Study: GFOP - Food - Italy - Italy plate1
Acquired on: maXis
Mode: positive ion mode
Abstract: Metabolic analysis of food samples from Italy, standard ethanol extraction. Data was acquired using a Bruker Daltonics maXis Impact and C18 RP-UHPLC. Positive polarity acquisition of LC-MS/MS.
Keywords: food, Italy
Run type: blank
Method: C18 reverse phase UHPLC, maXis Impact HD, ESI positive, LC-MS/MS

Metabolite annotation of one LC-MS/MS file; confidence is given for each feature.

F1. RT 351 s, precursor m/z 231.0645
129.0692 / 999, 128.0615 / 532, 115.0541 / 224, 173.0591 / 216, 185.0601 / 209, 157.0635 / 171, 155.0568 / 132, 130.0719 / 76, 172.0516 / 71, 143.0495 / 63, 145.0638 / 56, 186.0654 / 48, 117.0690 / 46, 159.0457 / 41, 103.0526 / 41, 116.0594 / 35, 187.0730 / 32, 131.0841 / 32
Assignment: Composition C13H11O4+; not identified further.
Peaks: 185.0601: C12H9O2+ loss of CH2O2; 173.0591: C11H9O2+ loss of C2H2O2; 157.0635: C11H9O+ loss of C2H2O3; 145.0638: C10H9O+ loss of C3H2O3; 143.0495: C10H7O+ loss of C3H4O3; 129.0692: C10H9+ loss of C3H2O4; 128.0615: C10H8+•; 117.0690: C9H9+ loss of C4H2O4; 115.0541: C9H7+ loss of C4H4O4

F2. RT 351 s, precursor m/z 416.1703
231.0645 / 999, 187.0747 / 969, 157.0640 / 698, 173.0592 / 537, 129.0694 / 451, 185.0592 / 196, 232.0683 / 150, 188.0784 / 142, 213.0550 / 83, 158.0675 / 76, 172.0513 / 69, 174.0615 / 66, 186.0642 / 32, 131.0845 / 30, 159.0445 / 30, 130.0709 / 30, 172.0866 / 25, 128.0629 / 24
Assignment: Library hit: Deoxypodophyllotoxin; C22H22O7; [M+NH4]+; COc1cc(C2c3cc4c(cc3CC3COC(=O)C32)OCO4)cc(OC)c1OC. Isomers are not excluded. Compound class: Lignans, neolignans and related compounds / Lignan lactones.
Peaks: 231.0645: C13H11O4+ loss of C9H15NO3; 187.0747: C12H11O2+; 185.0592: C12H9O2+; 173.0592: C11H9O2+; 157.0640: C11H9O+; 129.0694: C10H9+

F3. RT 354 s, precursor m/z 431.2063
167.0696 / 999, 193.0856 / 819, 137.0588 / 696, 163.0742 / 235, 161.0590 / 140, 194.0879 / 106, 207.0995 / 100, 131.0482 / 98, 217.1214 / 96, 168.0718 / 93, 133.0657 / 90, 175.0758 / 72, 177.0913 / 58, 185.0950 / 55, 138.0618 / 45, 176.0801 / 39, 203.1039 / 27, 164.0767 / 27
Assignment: Composition C24H31O7+; not identified further. Class: Diarylheptanoids.
Peaks: 217.1214: C14H17O2+; 207.0995: C12H15O3+; 193.0856: C11H13O3+; 185.0950: C13H13O+; 177.0913: C11H13O2+; 175.0758: C11H11O2+; 167.0696: C9H11O3+; 163.0742: C10H11O2+; 161.0590: C10H9O2+; 137.0588: C8H9O2+; 131.0482: C9H7O+

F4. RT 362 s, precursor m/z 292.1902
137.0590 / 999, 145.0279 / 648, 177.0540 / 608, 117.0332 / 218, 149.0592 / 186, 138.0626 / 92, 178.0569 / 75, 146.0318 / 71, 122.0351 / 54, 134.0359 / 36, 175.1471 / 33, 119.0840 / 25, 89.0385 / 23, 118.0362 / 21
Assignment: Composition C17H26NO3+; not identified further.
Peaks: 177.0540: C10H9O3+ loss of C7H17N; 149.0592: C9H9O2+ loss of C8H17NO; 145.0279: C9H5O2+ loss of C8H21NO; 137.0590: C8H9O2+ loss of C9H17NO; 117.0332: C8H5O+ loss of C9H21NO2

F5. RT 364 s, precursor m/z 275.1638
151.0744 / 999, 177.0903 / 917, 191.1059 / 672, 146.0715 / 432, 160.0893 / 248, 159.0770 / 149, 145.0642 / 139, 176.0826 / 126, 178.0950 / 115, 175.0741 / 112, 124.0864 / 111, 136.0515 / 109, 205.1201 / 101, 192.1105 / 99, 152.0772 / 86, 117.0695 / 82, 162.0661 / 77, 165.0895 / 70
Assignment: Composition C17H23O3+; not identified further.
Peaks: 191.1059: C12H15O2+ loss of C5H8O; 177.0903: C11H13O2+ loss of C6H10O; 176.0826: C11H12O2+•; 175.0741: C11H11O2+ loss of C6H12O; 165.0895: C10H13O2+ loss of C7H10O; 151.0744: C9H11O2+ loss of C8H12O; 146.0715: C10H10O+•; 145.0642: C10H9O+ loss of C7H14O2; 136.0515: C8H8O2+•; 117.0695: C9H9+ loss of C8H14O3

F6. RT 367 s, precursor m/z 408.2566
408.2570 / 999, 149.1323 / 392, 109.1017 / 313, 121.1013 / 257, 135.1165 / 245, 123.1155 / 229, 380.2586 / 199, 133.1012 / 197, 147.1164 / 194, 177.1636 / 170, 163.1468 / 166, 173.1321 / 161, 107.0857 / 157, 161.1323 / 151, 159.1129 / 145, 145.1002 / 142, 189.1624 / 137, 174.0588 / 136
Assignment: Composition C23H38NO3S+; not identified further.
Peaks: 408.2570: C23H38NO3S+ precursor; 380.2586: C22H38NO2S+ loss of CO; 189.1624: C14H21+; 177.1636: C13H21+; 174.0588: C7H12NO2S+; 173.1321: C13H17+; 163.1468: C12H19+; 161.1323: C12H17+; 149.1323: C11H17+; 147.1164: C11H15+; 145.1002: C11H13+; 135.1165: C10H15+; 133.1012: C10H13+; 123.1155: C9H15+; 121.1013: C9H13+; 109.1017: C8H13+; 107.0857: C8H11+

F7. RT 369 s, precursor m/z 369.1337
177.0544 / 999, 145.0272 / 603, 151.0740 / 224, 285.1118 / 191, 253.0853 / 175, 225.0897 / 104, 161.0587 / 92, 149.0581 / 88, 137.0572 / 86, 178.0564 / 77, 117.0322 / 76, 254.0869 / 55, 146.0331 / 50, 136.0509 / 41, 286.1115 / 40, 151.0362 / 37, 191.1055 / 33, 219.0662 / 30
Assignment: Putatively curcumin (C21H20O6, [M+H]+): c1cc(C=CC(=O)CC(=O)C=Cc2ccc(O)c(OC)c2)cc(OC)c1O The isomer COc1cc(C=CC(=O)C=C(O)C=Cc2ccc(O)c(OC)c2)ccc1O fits about as well. Belongs to Phenylpropanoids and polyketides > Diarylheptanoids.
Peaks: 285.1118: C17H17O4+ loss of C4H4O2; 253.0853: C16H13O3+ loss of C5H8O3; 225.0897: C15H13O2+ loss of C6H8O4; 177.0544: C10H9O3+ loss of C11H12O3; 161.0587: C10H9O2+; 151.0740: C9H11O2+; 149.0581: C9H9O2+; 145.0272: C9H5O2+; 117.0322: C8H5O+

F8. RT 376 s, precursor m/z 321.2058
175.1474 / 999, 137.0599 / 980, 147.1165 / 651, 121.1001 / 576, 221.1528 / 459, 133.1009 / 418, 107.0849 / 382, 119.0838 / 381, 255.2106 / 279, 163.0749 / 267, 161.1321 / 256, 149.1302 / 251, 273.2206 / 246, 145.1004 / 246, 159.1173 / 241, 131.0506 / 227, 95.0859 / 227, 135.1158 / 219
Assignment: C19H29O4+; most likely C19H28O4 as [M+H]+. No structure assigned.
Peaks: 221.1528: C14H21O2+ loss of C5H8O2; 175.1474: C13H19+ loss of C6H10O4; 163.0749: C10H11O2+ loss of C9H18O2; 161.1321: C12H17+ loss of C7H12O4; 159.1173: C12H15+ loss of C7H14O4; 147.1165: C11H15+ loss of C8H14O4; 145.1004: C11H13+ loss of C8H16O4; 137.0599: C8H9O2+ loss of C11H20O2; 135.1158: C10H15+ loss of C9H14O4; 133.1009: C10H13+ loss of C9H16O4; 121.1001: C9H13+; 107.0849: C8H11+; 95.0859: C7H11+

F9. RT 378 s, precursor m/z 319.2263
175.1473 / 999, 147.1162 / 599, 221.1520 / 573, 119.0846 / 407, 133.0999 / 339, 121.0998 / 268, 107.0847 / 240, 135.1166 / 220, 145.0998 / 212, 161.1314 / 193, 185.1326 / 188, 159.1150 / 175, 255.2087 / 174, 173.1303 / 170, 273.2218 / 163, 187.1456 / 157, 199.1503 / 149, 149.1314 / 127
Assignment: Composition C20H31O3+; not identified further.
Peaks: 273.2218: C19H29O+ loss of CH2O2; 255.2087: C19H27+ loss of CH2O2 + H2O; 221.1520: C14H21O2+ loss of C6H10O; 185.1326: C14H17+ loss of C6H14O3; 175.1473: C13H19+ loss of C7H12O3; 161.1314: C12H17+ loss of C8H14O3; 149.1314: C11H17+ loss of C9H14O3; 147.1162: C11H15+ loss of C9H16O3; 145.0998: C11H13+ loss of C9H18O3; 135.1166: C10H15+ loss of C10H16O3; 133.0999: C10H13+ loss of C10H18O3; 121.0998: C9H13+ loss of C11H18O3; 119.0846: C9H11+; 107.0847: C8H11+

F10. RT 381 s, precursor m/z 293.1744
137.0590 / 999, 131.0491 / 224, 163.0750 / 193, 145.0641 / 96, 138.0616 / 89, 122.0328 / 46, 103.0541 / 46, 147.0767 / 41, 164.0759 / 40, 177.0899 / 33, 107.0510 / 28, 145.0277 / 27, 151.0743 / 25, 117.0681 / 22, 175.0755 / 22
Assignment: Composition C17H25O4+; not identified further.
Peaks: 163.0750: C10H11O2+ loss of C7H14O2; 145.0641: C10H9O+ loss of C7H16O3; 137.0590: C8H9O2+ loss of C9H16O2; 131.0491: C9H7O+ loss of C8H18O3; 103.0541: C8H7+ loss of C9H18O4

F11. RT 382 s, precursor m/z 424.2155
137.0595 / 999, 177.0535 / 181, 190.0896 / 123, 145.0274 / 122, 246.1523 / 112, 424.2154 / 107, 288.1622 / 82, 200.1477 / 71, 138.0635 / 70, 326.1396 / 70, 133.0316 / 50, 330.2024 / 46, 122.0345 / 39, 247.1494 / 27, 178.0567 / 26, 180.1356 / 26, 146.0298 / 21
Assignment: Unknown.

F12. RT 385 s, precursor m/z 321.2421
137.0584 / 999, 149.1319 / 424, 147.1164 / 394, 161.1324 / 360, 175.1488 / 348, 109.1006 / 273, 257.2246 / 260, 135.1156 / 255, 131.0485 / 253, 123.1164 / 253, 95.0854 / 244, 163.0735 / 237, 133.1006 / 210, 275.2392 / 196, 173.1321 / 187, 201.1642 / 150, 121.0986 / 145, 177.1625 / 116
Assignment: Composition C20H33O3+; not identified further.
Peaks: 257.2246: C19H29+ loss of CH2O2 + H2O; 201.1642: C15H21+ loss of C5H12O3; 177.1625: C13H21+ loss of C7H12O3; 173.1321: C13H17+ loss of C7H16O3; 161.1324: C12H17+ loss of C8H16O3; 149.1319: C11H17+ loss of C9H16O3; 147.1164: C11H15+ loss of C9H18O3; 137.0584: C8H9O2+ loss of C12H24O; 135.1156: C10H15+ loss of C10H18O3; 133.1006: C10H13+ loss of C10H20O3; 131.0485: C9H7O+ loss of C11H26O2; 123.1164: C9H15+ loss of C11H18O3; 109.1006: C8H13+; 95.0854: C7H11+

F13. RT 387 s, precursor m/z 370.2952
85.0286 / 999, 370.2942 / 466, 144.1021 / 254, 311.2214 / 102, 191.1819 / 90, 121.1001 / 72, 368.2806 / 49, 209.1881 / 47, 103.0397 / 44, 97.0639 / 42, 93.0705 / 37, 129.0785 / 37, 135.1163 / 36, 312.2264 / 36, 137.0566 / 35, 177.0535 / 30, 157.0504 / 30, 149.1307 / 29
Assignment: CAR 14:1, C21H39NO4, [M+H]+; acylcarnitine by its class-specific fragments.
Peaks: 370.2942: C21H40NO4+ precursor; 311.2214: C18H31O4+ loss of C3H9N; 209.1881: C14H25O+ loss of C7H15NO3; 144.1021: C7H14NO2+; 121.1001: C9H13+; 103.0397: C4H7O3+; 97.0639: C6H9O+; 85.0286: C4H5O2+

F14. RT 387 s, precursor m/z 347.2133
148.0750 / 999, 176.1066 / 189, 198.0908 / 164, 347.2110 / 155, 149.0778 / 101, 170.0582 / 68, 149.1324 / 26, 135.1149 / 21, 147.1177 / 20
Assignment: C23H27N2O+; most likely C23H26N2O as [M+H]+. No structure assigned. Class: Naphthalenes.
Peaks: 347.2110: C23H27N2O+ precursor; 198.0908: C13H12NO+ loss of C10H15N; 176.1066: C11H14NO+ loss of C12H13N; 148.0750: C9H10NO+ loss of C14H17N

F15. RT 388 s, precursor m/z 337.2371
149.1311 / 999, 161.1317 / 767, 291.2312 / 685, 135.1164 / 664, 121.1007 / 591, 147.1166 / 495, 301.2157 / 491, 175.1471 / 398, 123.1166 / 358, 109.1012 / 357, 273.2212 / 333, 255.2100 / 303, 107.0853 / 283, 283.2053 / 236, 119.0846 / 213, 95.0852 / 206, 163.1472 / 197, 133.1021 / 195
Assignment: C20H33O4+; most likely C20H32O4 as [M+H]+. No structure assigned.
Peaks: 301.2157: C20H29O2+ loss of 2 H2O; 291.2312: C19H31O2+ loss of CH2O2; 283.2053: C20H27O+ loss of 3 H2O; 273.2212: C19H29O+ loss of CH2O2 + H2O; 255.2100: C19H27+ loss of CH6O4; 175.1471: C13H19+ loss of C7H14O4; 163.1472: C12H19+ loss of C8H14O4; 161.1317: C12H17+ loss of C8H16O4; 149.1311: C11H17+ loss of C9H16O4; 147.1166: C11H15+ loss of C9H18O4; 135.1164: C10H15+; 123.1166: C9H15+; 121.1007: C9H13+; 119.0846: C9H11+; 109.1012: C8H13+; 107.0853: C8H11+; 95.0852: C7H11+
Structure candidates for C20H32O4 [M+H]+, most likely first: 0.23 Dihydroagathic acid, C=C1CCC2C(C)(C(=O)O)CCCC2(C)C1CCC(C)CC(=O)O; 0.77 other

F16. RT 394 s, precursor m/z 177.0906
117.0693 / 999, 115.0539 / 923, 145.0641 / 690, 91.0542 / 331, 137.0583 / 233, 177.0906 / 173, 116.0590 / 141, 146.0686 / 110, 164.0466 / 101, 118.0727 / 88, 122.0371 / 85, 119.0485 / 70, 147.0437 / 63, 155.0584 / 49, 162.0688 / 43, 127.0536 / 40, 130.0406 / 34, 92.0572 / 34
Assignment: Composition C11H13O2+; not identified further.
Peaks: 177.0906: C11H13O2+ precursor; 147.0437: C9H7O2+ loss of C2H6; 145.0641: C10H9O+ loss of CH4O; 137.0583: C8H9O2+ loss of C3H4; 127.0536: C10H7+ loss of CH6O2; 119.0485: C8H7O+ loss of C3H6O; 117.0693: C9H9+ loss of C2H4O2; 115.0539: C9H7+ loss of C2H6O2; 91.0542: C7H7+ loss of C4H6O2

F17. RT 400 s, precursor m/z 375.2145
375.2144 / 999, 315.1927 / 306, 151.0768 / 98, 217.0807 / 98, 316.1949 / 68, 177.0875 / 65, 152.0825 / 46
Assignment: C20H32NaO5+; most likely C20H32O5 as [M+Na]+. No structure assigned. Class: Fatty Acyls.
Peaks: 375.2144: C20H32NaO5+ precursor; 315.1927: C18H28NaO3+ loss of C2H4O2; 177.0875: C9H14NaO2+ loss of C11H18O3
Structure candidates for C20H32O5 [M+Na]+, most likely first: 0.42 CCCCCC(CC(O)CCc1ccc(OC)c(OC)c1)OC(C)=O; 0.15 CCCCCC(O)CC(CCc1ccc(OC)c(OC)c1)OC(C)=O; 0.03 CCCCCC(O)CC(CCc1cc(OC)c(O)cc1C)OC(C)=O (in silico); 0.40 other

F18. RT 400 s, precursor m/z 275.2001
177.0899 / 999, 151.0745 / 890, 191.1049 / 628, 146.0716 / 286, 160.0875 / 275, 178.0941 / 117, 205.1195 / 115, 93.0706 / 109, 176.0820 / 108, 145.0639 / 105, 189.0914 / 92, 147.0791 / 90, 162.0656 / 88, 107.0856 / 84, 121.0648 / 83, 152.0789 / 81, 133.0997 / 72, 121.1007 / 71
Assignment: Composition C18H27O2+; not identified further.
Peaks: 191.1049: C12H15O2+ loss of C6H12; 189.0914: C12H13O2+ loss of C6H14; 177.0899: C11H13O2+ loss of C7H14; 176.0820: C11H12O2+•; 160.0875: C11H12O+•; 151.0745: C9H11O2+ loss of C9H16; 147.0791: C10H11O+ loss of C8H16O; 146.0716: C10H10O+•; 145.0639: C10H9O+ loss of C8H18O; 133.0997: C10H13+ loss of C8H14O2; 121.1007: C9H13+ loss of C9H14O2; 121.0648: C8H9O+ loss of C10H18O; 107.0856: C8H11+ loss of C10H16O2; 93.0706: C7H9+ loss of C11H18O2
Structure candidates for C18H28O3 [M+H-H2O]+, most likely first: 0.10 CCCCCCCC(O)C=Cc1ccc(OC)c(OC)c1 (in silico); 0.90 other

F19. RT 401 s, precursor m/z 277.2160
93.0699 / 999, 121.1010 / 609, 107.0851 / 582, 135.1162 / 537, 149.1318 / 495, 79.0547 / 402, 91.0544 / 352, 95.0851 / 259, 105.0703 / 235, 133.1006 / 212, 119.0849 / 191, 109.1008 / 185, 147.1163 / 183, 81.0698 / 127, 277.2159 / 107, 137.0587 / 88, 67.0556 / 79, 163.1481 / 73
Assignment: Composition C18H29O2+; not identified further. Class: Fatty Acyls.
Peaks: 277.2159: C18H29O2+ precursor; 163.1481: C12H19+ loss of C6H10O2; 149.1318: C11H17+ loss of C7H12O2; 147.1163: C11H15+ loss of C7H14O2; 137.0587: C8H9O2+ loss of C10H20; 135.1162: C10H15+ loss of C8H14O2; 133.1006: C10H13+ loss of C8H16O2; 121.1010: C9H13+ loss of C9H16O2; 119.0849: C9H11+ loss of C9H18O2; 109.1008: C8H13+ loss of C10H16O2; 107.0851: C8H11+ loss of C10H18O2; 105.0703: C8H9+ loss of C10H20O2; 95.0851: C7H11+ loss of C11H18O2; 93.0699: C7H9+ loss of C11H20O2; 91.0544: C7H7+ loss of C11H22O2; 81.0698: C6H9+ loss of C12H20O2; 79.0547: C6H7+ loss of C12H22O2

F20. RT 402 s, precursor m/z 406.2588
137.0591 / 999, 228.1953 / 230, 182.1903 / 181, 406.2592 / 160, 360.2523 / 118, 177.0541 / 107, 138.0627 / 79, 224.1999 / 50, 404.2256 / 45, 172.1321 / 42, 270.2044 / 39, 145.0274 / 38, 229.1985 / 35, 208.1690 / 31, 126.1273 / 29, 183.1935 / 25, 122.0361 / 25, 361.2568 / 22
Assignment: C23H36NO5+; most likely C23H35NO5 as [M+H]+. No structure assigned.
Peaks: 406.2592: C23H36NO5+ precursor; 360.2523: C22H34NO3+ loss of CH2O2; 228.1953: C13H26NO2+ loss of C10H10O3; 224.1999: C14H26NO+ loss of C9H10O4; 182.1903: C12H24N+; 177.0541: C10H9O3+; 172.1321: C9H18NO2+; 137.0591: C8H9O2+

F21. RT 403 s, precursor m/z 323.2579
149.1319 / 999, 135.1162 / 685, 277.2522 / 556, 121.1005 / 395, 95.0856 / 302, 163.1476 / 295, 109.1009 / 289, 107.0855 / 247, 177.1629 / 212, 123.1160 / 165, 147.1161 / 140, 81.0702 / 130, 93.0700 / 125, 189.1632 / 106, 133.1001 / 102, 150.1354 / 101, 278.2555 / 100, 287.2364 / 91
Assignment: Imbricatolic Acid, C20H34O3, [M+H]+, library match (level 2). SMILES C(CO)C(C)CCC1C(=C)CCC2C(C)(C(=O)O)CCCC12C. Compound class: Lipids and lipid-like molecules / Prenol lipids.
Peaks: 287.2364: C20H31O+ loss of 2 H2O; 277.2522: C19H33O+ loss of CH2O2; 189.1632: C14H21+ loss of C6H14O3; 177.1629: C13H21+ loss of C7H14O3; 163.1476: C12H19+ loss of C8H16O3; 149.1319: C11H17+ loss of C9H18O3; 147.1161: C11H15+ loss of C9H20O3; 135.1162: C10H15+ loss of C10H20O3; 133.1001: C10H13+ loss of C10H22O3; 123.1160: C9H15+; 121.1005: C9H13+; 109.1009: C8H13+; 107.0855: C8H11+; 95.0856: C7H11+; 93.0700: C7H9+; 81.0702: C6H9+

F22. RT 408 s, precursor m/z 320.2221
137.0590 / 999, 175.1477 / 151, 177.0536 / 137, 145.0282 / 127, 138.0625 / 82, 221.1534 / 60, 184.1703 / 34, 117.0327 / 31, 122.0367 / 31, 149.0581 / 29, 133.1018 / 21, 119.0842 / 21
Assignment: Composition C19H30NO3+; not identified further. Class: Phenols.
Peaks: 221.1534: C14H21O2+ loss of C5H9NO; 177.0536: C10H9O3+ loss of C9H21N; 175.1477: C13H19+ loss of C6H11NO3; 145.0282: C9H5O2+ loss of C10H25NO; 137.0590: C8H9O2+ loss of C11H21NO

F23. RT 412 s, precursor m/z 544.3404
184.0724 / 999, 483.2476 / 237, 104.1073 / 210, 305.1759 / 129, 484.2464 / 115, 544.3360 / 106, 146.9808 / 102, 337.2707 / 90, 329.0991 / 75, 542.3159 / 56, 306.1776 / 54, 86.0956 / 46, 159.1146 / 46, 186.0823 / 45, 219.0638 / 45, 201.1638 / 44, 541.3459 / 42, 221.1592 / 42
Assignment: Lipid LPC 20:4 (C28H50NO7P, [M+H]+); chains and positions are not fixed.
Peaks: 544.3360: C28H51NO7P+ precursor; 337.2707: C21H37O3+; 305.1759: C18H25O4+; 219.0638: C12H11O4+; 201.1638: C15H21+; 184.0724: C5H15NO4P+; 104.1073: C5H14NO+; 86.0956: C5H12N+

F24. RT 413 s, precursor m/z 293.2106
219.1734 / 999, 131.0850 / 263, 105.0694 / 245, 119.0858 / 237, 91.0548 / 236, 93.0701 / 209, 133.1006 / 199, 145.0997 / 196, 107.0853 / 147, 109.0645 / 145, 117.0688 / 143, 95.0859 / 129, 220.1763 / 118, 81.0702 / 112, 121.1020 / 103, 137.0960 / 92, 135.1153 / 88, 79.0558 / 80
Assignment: Composition C18H29O3+; not identified further.
Peaks: 219.1734: C15H23O+ loss of C3H6O2; 145.0997: C11H13+ loss of C7H16O3; 137.0960: C9H13O+ loss of C9H16O2; 135.1153: C10H15+ loss of C8H14O3; 133.1006: C10H13+ loss of C8H16O3; 131.0850: C10H11+ loss of C8H18O3; 119.0858: C9H11+ loss of C9H18O3; 117.0688: C9H9+ loss of C9H20O3; 109.0645: C7H9O+ loss of C11H20O2; 107.0853: C8H11+ loss of C10H18O3; 105.0694: C8H9+ loss of C10H20O3; 95.0859: C7H11+ loss of C11H18O3; 93.0701: C7H9+; 91.0548: C7H7+; 81.0702: C6H9+

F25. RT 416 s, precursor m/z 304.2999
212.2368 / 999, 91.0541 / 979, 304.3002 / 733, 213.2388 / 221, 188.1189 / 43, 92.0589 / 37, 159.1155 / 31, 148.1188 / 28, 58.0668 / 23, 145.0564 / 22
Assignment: [M]+ of C21H38N: Benzododecinium, CCCCCCCCCCCC[N+](C)(C)Cc1ccccc1, or an isomer much like it. Class: Benzene and substituted derivatives.
Peaks: 304.3002: C21H38N+ precursor; 212.2368: C14H30N+ loss of C7H8; 91.0541: C7H7+
Structure candidates for C21H38N [M]+, most likely first: 0.96 Benzododecinium, CCCCCCCCCCCC[N+](C)(C)Cc1ccccc1; 0.04 other

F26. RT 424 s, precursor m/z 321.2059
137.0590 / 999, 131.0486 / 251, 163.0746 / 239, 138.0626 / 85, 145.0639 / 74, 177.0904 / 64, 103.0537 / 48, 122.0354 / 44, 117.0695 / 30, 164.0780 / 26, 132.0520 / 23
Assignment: Composition C19H29O4+; not identified further.
Peaks: 177.0904: C11H13O2+ loss of C8H16O2; 163.0746: C10H11O2+ loss of C9H18O2; 145.0639: C10H9O+ loss of C9H20O3; 137.0590: C8H9O2+ loss of C11H20O2; 131.0486: C9H7O+ loss of C10H22O3; 103.0537: C8H7+

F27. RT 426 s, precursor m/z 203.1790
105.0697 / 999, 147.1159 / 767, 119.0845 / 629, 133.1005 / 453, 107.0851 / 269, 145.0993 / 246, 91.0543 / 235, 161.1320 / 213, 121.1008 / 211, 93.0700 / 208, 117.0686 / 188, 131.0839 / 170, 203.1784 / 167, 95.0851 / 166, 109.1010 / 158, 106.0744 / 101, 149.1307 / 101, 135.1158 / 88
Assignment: Composition C15H23+; not identified further.
Peaks: 203.1784: C15H23+ precursor; 161.1320: C12H17+ loss of C3H6; 147.1159: C11H15+ loss of C4H8; 135.1158: C10H15+ loss of C5H8; 133.1005: C10H13+ loss of C5H10; 131.0839: C10H11+ loss of C5H12; 121.1008: C9H13+ loss of C6H10; 119.0845: C9H11+ loss of C6H12; 117.0686: C9H9+ loss of C6H14; 109.1010: C8H13+ loss of C7H10; 107.0851: C8H11+ loss of C7H12; 105.0697: C8H9+ loss of C7H14; 95.0851: C7H11+ loss of C8H12; 93.0700: C7H9+ loss of C8H14; 91.0543: C7H7+ loss of C8H16

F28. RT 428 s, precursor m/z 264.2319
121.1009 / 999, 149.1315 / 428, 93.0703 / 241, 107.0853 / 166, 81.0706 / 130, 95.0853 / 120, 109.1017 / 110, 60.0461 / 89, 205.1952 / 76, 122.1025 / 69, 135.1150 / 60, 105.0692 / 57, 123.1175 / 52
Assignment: Composition C17H30NO+; not identified further. Class: Prenol lipids.
Peaks: 205.1952: C15H25+ loss of C2H5NO; 149.1315: C11H17+ loss of C6H13NO; 123.1175: C9H15+ loss of C8H15NO; 121.1009: C9H13+ loss of C8H17NO; 109.1017: C8H13+ loss of C9H17NO; 107.0853: C8H11+ loss of C9H19NO; 105.0692: C8H9+ loss of C9H21NO; 95.0853: C7H11+ loss of C10H19NO; 93.0703: C7H9+ loss of C10H21NO; 81.0706: C6H9+ loss of C11H21NO

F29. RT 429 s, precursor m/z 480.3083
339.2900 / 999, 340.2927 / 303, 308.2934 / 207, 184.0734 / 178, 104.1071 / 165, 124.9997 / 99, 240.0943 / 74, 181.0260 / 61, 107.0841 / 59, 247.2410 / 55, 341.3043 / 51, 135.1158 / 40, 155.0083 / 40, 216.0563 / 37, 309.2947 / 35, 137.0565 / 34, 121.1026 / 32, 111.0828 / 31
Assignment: Composition C23H47NO7P+; not identified further. Class: Glycerophospholipids.
Peaks: 341.3043: C21H41O3+ loss of C2H6NO4P; 339.2900: C21H39O3+ loss of C2H8NO4P; 308.2934: C20H38NO+ loss of C3H9O6P; 247.2410: C18H31+; 184.0734: C5H15NO4P+; 181.0260: C5H10O5P+; 135.1158: C10H15+; 124.9997: C2H6O4P+; 107.0841: C8H11+; 104.1071: C5H14NO+
